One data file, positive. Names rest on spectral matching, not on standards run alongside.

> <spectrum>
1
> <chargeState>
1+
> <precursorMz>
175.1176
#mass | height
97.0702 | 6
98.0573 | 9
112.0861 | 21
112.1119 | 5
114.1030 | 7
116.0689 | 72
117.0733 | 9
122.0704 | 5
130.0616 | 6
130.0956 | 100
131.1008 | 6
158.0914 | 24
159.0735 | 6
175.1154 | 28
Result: Composition C6H15N4O2+; not identified further. Likely class: Carboxylic acids and derivatives. Estimated probability 1.00. tR 14 s.

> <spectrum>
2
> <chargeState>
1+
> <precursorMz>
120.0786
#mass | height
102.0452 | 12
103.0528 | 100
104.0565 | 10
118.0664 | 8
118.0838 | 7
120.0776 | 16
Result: Composition C8H10N+; not identified further. Estimated probability 0.92. tR 26 s.

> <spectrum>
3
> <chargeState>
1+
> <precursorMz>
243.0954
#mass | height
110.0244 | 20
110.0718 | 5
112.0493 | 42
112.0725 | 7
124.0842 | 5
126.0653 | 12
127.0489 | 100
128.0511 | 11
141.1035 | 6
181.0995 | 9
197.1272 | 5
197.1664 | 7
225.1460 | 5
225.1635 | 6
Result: C10H15N2O5+; most likely C10H14N2O5 as [M+H]+. No structure assigned. Estimated probability 0.94. tR 35 s.
Candidates for C10H14N2O5 [M+H]+, with the chance of each: Cc1cn(CC2COC(CO)O2)c(=O)[nH]c1=O 0.08; Thymidine, Cc1cn(C2CC(O)C(CO)O2)c(=O)[nH]c1=O 0.07; 5-Methyl-3-deoxyuridine, Cc1cn(C2OC(CO)CC2O)c(=O)[nH]c1=O 0.06; not listed 0.79

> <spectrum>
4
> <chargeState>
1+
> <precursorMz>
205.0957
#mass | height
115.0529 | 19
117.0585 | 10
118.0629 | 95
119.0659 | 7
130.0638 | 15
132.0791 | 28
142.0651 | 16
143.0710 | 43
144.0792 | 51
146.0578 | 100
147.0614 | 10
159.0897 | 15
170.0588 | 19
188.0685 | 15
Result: Tryptophan, C11H12N2O2, [M+H]+, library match (level 2). SMILES NC(Cc1c[nH]c2ccccc12)C(=O)O. Class: Organoheterocyclic compounds > Indoles and derivatives. tR 53 s.

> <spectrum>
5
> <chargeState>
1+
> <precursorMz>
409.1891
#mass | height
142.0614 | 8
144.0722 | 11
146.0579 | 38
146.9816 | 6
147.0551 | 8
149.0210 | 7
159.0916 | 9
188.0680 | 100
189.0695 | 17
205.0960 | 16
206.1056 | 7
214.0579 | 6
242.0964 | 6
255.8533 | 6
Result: Tentative: Tryptophan (C11H12N2O2, [2M+H]+), NC(Cc1c[nH]c2ccccc12)C(=O)O, or a close isomer. Belongs to Organoheterocyclic compounds / Indoles and derivatives. tR 59 s.

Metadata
Source given for the study: animalia
Mass spectrometer: maXis
Preparation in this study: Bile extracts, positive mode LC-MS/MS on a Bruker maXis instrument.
Material: bile
Method: positive mode LC-MS/MS, maXis
Title: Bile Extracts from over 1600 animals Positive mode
